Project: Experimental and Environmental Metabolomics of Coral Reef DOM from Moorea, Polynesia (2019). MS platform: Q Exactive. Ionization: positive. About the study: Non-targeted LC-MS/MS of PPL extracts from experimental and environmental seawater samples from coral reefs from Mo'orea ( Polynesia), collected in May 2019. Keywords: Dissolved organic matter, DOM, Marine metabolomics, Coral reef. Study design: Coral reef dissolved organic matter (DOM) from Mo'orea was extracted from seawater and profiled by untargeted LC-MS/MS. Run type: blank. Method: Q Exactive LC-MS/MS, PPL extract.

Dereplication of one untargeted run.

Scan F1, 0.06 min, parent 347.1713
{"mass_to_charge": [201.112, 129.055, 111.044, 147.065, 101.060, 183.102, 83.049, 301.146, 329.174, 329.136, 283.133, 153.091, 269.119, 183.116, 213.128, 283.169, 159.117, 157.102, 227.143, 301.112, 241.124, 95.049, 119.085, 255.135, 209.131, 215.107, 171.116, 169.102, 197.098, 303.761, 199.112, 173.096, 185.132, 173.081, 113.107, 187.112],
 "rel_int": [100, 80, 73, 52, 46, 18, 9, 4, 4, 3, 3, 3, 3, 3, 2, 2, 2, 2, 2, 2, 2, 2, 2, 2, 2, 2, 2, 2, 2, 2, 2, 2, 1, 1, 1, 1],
 "annotation": ["C10H17O4+", "C6H9O3+", "C6H7O2+", "C6H11O4+", "C5H9O2+", "C10H15O3+", "C5H7O+", "", "", "", "", "", "", "", "", "", "", "", "", "", "", "", "", "", "", "", "", "", "", "", "", "", "", "", "", ""]}
What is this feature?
Ion C16H27O8+, likely [M+H]+ of C16H26O8; structure open.
Candidates for C16H26O8 [M+H]+, with the chance of each: 6-[4-(5-carboxypentanoyloxy)butoxy]-6-oxohexanoic acid, O=C(O)CCCCC(=O)OCCCCOC(=O)CCCCC(=O)O: 0.18; 6-[3-(5-carboxypentanoyloxy)butoxy]-6-oxohexanoic acid, CC(CCOC(=O)CCCCC(=O)O)OC(=O)CCCCC(=O)O: 0.06; not listed: 0.76

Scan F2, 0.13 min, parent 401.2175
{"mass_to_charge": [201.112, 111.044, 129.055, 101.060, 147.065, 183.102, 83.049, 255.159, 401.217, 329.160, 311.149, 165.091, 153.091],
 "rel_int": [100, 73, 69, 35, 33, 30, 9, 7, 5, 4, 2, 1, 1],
 "annotation": ["C10H17O4+", "C6H7O2+", "C6H9O3+", "C5H9O2+", "C6H11O4+", "C10H15O3+", "C5H7O+", "C14H23O4+", "C20H33O8+ (precursor)", "C16H25O7+ loss of C4H8O", "", "", ""]}
What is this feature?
Ion formula C20H33O8+; adduct and structure open.

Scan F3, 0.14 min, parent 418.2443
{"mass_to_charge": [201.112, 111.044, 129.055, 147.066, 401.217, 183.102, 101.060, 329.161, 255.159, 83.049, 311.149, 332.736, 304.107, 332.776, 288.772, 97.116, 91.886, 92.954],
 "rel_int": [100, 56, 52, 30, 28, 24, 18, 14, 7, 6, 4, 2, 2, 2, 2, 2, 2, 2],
 "annotation": ["C10H17O4+", "C6H7O2+", "C6H9O3+", "C6H11O4+", "C20H33O8+ loss of NH3", "C10H15O3+", "C5H9O2+", "C16H25O7+ loss of C4H11NO", "C14H23O4+", "C5H7O+", "", "", "", "", "", "", "", ""]}
Annotation?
Ion formula C20H36NO8+; adduct and structure open.

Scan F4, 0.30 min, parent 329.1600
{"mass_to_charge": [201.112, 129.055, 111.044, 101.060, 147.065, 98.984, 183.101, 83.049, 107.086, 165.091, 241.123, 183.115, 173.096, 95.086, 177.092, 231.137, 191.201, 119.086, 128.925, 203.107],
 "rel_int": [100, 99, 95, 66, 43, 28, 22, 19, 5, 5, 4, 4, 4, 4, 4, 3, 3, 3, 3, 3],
 "annotation": ["C10H17O4+", "C6H9O3+", "C6H7O2+", "C5H9O2+", "C6H11O4+", "", "C10H15O3+", "C5H7O+", "C8H11+", "C10H13O2+", "", "", "", "", "", "", "", "", "", ""]}
What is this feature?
Ion formula C16H25O7+; adduct and structure open.
Candidates for C16H26O8 [M+H-H2O]+, with the chance of each: 6-[4-(5-carboxypentanoyloxy)butoxy]-6-oxohexanoic acid, O=C(O)CCCCC(=O)OCCCCOC(=O)CCCCC(=O)O: 0.31; 6-[3-(5-carboxypentanoyloxy)butoxy]-6-oxohexanoic acid, CC(CCOC(=O)CCCCC(=O)O)OC(=O)CCCCC(=O)O: 0.12; CC(COC(=O)CCCCC(=O)O)COC(=O)CCCCC(=O)O: 0.12; not listed: 0.45

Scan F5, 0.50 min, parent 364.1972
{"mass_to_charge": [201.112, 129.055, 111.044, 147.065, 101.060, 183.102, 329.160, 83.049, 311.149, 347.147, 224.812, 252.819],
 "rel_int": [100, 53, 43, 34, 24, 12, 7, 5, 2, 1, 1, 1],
 "annotation": ["C10H17O4+", "C6H9O3+", "C6H7O2+", "C6H11O4+", "C5H9O2+", "C10H15O3+", "C16H25O7+ loss of H2O + NH3", "C5H7O+", "", "", "", ""]}
Annotation?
Ion C16H30NO8+, likely [M+NH4]+ of C16H26O8; structure open.
Candidates for C16H26O8 [M+NH4]+, with the chance of each: 6-[4-(5-carboxypentanoyloxy)butoxy]-6-oxohexanoic acid, O=C(O)CCCCC(=O)OCCCCOC(=O)CCCCC(=O)O: 0.61; 6-[3-(5-carboxypentanoyloxy)butoxy]-6-oxohexanoic acid, CC(CCOC(=O)CCCCC(=O)O)OC(=O)CCCCC(=O)O: 0.15; not listed: 0.24

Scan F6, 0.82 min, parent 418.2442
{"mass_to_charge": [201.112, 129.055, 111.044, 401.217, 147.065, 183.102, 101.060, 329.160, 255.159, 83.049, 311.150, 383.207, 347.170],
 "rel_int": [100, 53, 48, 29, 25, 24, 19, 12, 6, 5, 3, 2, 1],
 "annotation": ["C10H17O4+", "C6H9O3+", "C6H7O2+", "C20H33O8+ loss of NH3", "C6H11O4+", "C10H15O3+", "C5H9O2+", "C16H25O7+ loss of C4H11NO", "C14H23O4+", "C5H7O+", "", "", ""]}
What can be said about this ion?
Ion formula C20H36NO8+; adduct and structure open.

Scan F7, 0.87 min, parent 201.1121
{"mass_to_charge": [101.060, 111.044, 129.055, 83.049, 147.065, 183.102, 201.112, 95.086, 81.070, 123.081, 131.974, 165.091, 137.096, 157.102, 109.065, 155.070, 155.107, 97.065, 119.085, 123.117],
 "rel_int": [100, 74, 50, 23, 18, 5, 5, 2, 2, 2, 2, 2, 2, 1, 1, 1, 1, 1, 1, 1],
 "annotation": ["C5H9O2+", "C6H7O2+ loss of C4H10O2", "C6H9O3+ loss of C4H8O", "C5H7O+", "C6H11O4+ loss of C4H6", "C10H15O3+ loss of H2O", "C10H17O4+ (precursor)", "", "", "", "", "", "", "", "", "", "", "", "", ""]}
What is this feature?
Ion formula C10H17O4+; adduct and structure open. Possibly formed in the source.

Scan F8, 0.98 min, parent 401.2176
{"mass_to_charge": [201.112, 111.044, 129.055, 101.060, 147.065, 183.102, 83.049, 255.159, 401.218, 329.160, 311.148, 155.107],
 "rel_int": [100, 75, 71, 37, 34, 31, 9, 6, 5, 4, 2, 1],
 "annotation": ["C10H17O4+", "C6H7O2+", "C6H9O3+", "C5H9O2+", "C6H11O4+", "C10H15O3+", "C5H7O+", "C14H23O4+", "C20H33O8+ (precursor)", "C16H25O7+ loss of C4H8O", "", ""]}
Identity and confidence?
Ion formula C20H33O8+; adduct and structure open.

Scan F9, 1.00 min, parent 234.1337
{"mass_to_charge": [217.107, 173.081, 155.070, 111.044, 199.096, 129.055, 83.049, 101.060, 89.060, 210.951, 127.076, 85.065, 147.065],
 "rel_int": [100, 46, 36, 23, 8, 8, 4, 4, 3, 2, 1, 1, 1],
 "annotation": ["C10H17O5+ loss of NH3", "C8H13O4+ loss of C2H7NO", "C8H11O3+ loss of C2H9NO2", "C6H7O2+", "C10H15O4+ loss of H2O + NH3", "C6H9O3+", "C5H7O+", "", "", "", "", "", ""]}
What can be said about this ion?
Ion formula C10H20NO5+; adduct and structure open.

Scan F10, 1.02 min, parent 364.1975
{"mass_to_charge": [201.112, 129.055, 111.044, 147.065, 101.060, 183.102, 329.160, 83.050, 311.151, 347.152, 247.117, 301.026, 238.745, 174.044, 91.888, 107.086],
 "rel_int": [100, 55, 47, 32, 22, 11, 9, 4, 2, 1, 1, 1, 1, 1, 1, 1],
 "annotation": ["C10H17O4+", "C6H9O3+", "C6H7O2+", "C6H11O4+", "C5H9O2+", "C10H15O3+", "C16H25O7+ loss of H2O + NH3", "C5H7O+", "", "", "", "", "", "", "", ""]}
Annotation?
Ion C16H30NO8+, likely [M+NH4]+ of C16H26O8; structure open. Class: Carboxylic acids and derivatives.
Candidates for C16H26O8 [M+NH4]+, with the chance of each: 6-[4-(5-carboxypentanoyloxy)butoxy]-6-oxohexanoic acid, O=C(O)CCCCC(=O)OCCCCOC(=O)CCCCC(=O)O: 0.61; 6-[3-(5-carboxypentanoyloxy)butoxy]-6-oxohexanoic acid, CC(CCOC(=O)CCCCC(=O)O)OC(=O)CCCCC(=O)O: 0.15; not listed: 0.24

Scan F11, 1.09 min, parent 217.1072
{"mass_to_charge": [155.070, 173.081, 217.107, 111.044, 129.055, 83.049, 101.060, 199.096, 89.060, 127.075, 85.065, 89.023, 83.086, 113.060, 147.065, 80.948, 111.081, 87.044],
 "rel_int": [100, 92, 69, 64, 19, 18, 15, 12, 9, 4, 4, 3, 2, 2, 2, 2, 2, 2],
 "annotation": ["C8H11O3+ loss of C2H6O2", "C8H13O4+ loss of C2H4O", "C10H17O5+ (precursor)", "C6H7O2+", "C6H9O3+ loss of C4H8O2", "C5H7O+", "C5H9O2+", "C10H15O4+ loss of H2O", "C4H9O2+", "C7H11O2+ loss of C3H6O3", "", "", "", "", "", "", "", ""]}
Identity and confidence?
Ion formula C10H17O5+; adduct and structure open.

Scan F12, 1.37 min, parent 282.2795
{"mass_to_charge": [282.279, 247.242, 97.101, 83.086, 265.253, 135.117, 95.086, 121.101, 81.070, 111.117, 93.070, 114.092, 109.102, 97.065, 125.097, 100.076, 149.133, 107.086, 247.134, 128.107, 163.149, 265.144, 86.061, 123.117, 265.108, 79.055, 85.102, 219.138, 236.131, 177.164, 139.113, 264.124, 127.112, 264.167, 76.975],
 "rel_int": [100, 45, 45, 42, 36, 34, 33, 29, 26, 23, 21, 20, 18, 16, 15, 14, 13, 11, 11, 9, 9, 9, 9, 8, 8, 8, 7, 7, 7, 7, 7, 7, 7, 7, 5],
 "annotation": ["C18H36NO+ (precursor)", "C18H31+ loss of H2O + NH3", "C7H13+", "C6H11+", "C18H33O+ loss of NH3", "C10H15+", "C7H11+", "C9H13+", "C6H9+", "C8H15+", "C7H9+", "C6H12NO+", "C8H13+", "", "C8H13O+", "C5H10NO+", "C11H17+", "C8H11+", "", "C7H14NO+", "", "", "C4H8NO+", "C9H15+", "", "C6H7+", "C6H13+", "", "", "", "C9H15O+", "", "", "", ""]}
Best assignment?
C18H35NO, [M+H]+: FA 18:1 amide or an isomer (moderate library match). Double-bond position and branching are not determined.

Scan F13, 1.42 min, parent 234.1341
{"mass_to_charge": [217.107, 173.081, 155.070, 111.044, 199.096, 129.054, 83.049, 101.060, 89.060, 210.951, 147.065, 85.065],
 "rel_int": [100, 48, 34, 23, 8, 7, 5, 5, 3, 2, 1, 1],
 "annotation": ["C10H17O5+ loss of NH3", "C8H13O4+ loss of C2H7NO", "C8H11O3+ loss of C2H9NO2", "C6H7O2+", "C10H15O4+ loss of H2O + NH3", "C6H9O3+", "C5H7O+", "C5H9O2+", "", "", "", ""]}
What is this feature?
Ion formula C10H20NO5+; adduct and structure open.

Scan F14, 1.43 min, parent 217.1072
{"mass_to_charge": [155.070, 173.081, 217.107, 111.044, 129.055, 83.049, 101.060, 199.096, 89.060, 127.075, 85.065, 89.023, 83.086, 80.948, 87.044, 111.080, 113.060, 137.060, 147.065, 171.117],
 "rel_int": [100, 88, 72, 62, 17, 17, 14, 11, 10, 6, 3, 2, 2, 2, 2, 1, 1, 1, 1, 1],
 "annotation": ["C8H11O3+ loss of C2H6O2", "C8H13O4+ loss of C2H4O", "C10H17O5+ (precursor)", "C6H7O2+", "C6H9O3+ loss of C4H8O2", "C5H7O+", "C5H9O2+", "C10H15O4+ loss of H2O", "C4H9O2+", "C7H11O2+ loss of C3H6O3", "", "", "", "", "", "", "", "", "", ""]}
Annotation?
Ion formula C10H17O5+; adduct and structure open.

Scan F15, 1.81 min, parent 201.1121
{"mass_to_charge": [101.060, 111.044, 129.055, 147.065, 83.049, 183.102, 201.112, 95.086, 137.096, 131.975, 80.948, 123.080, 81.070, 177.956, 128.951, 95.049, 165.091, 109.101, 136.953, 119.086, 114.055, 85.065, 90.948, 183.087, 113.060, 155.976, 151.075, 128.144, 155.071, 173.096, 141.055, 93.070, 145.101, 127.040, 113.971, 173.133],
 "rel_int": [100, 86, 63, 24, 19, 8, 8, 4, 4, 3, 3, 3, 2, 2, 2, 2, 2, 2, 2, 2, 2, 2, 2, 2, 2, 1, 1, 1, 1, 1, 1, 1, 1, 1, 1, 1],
 "annotation": ["C5H9O2+", "C6H7O2+ loss of C4H10O2", "C6H9O3+ loss of C4H8O", "C6H11O4+ loss of C4H6", "C5H7O+", "C10H15O3+ loss of H2O", "C10H17O4+ (precursor)", "C7H11+", "", "", "", "", "", "", "", "", "", "", "", "", "", "", "", "", "", "", "", "", "", "", "", "", "", "", "", ""]}
Identity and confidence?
Ion formula C10H17O4+; adduct and structure open. Possibly formed in the source.

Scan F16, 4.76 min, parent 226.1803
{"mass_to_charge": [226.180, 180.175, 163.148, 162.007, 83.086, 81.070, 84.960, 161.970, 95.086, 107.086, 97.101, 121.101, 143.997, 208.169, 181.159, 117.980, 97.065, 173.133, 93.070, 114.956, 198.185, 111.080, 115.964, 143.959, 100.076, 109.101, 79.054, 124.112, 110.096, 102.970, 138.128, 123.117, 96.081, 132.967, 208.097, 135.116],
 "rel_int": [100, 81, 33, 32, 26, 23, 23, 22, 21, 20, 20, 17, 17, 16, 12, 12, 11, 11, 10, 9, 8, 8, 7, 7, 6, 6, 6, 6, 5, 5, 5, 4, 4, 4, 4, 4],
 "annotation": ["C13H24NO2+ (precursor)", "C12H22N+ loss of CH2O2", "C12H19+ loss of CH5NO2", "", "C6H11+", "C6H9+", "", "", "C7H11+", "C8H11+", "C7H13+", "C9H13+", "", "C13H22NO+ loss of H2O", "C12H21O+ loss of CH3NO", "", "C6H9O+", "C13H17+ loss of 2 H2O + NH3", "C7H9+", "", "C12H24NO+ loss of CO", "C7H11O+", "", "", "C5H10NO+", "C8H13+", "C6H7+", "C8H14N+", "C7H12N+", "", "C9H16N+ loss of C4H8O2", "C9H15+", "C6H10N+", "", "", "C10H15+ loss of C3H9NO2"]}
Identity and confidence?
Ion formula C13H24NO2+; adduct and structure open.
Candidates, with the chance of each: 13-amino-13-oxotridecanoic acid, NC(=O)CCCCCCCCCCCC(=O)O as [M+H-H2O]+ (in silico): 0.07; 12-cyanododecanoic acid, N#CCCCCCCCCCCCC(=O)O as [M+H]+: 0.04; not listed: 0.89

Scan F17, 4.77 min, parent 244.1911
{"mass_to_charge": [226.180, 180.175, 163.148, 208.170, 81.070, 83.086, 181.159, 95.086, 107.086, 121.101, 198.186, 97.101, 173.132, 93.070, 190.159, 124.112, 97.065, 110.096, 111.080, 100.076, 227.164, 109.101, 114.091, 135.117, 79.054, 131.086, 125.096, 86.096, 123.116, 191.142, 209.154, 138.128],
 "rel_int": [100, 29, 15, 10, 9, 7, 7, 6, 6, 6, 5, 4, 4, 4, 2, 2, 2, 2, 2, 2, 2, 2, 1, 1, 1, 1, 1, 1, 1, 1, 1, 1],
 "annotation": ["C13H24NO2+ loss of H2O", "C12H22N+ loss of CH2O2 + H2O", "C12H19+ loss of CH7NO3", "C13H22NO+ loss of 2 H2O", "C6H9+", "C6H11+", "C12H21O+ loss of CH5NO2", "C7H11+", "C8H11+", "C9H13+", "C12H24NO+ loss of CH2O2", "C7H13+", "C13H17+ loss of H9NO3", "", "", "", "", "", "", "", "", "", "", "", "", "", "", "", "", "", "", ""]}
Identity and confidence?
Ion C13H26NO3+, likely [M+H]+ of C13H25NO3; structure open. Class: Fatty Acyls.
Candidates for C13H25NO3 [M+H]+, with the chance of each: 13-amino-13-oxotridecanoic acid, NC(=O)CCCCCCCCCCCC(=O)O (in silico): 0.21; not listed: 0.79

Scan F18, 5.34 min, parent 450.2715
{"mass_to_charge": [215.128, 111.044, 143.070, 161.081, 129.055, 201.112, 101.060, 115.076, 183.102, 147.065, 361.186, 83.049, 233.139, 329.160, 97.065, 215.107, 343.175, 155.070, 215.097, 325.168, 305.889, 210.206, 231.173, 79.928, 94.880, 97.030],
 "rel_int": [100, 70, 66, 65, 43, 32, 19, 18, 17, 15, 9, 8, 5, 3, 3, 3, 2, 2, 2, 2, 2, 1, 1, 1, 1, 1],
 "annotation": ["C11H19O4+", "C6H7O2+", "C7H11O3+", "C7H13O4+", "C6H9O3+", "C10H17O4+", "C5H9O2+", "C6H11O2+", "C10H15O3+", "C6H11O4+", "C17H29O8+ loss of C4H11NO", "C5H7O+", "C11H21O5+", "", "", "", "", "", "", "", "", "", "", "", "", ""]}
What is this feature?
Ion C21H40NO9+, likely [M+NH4]+ of C21H36O9; structure open.
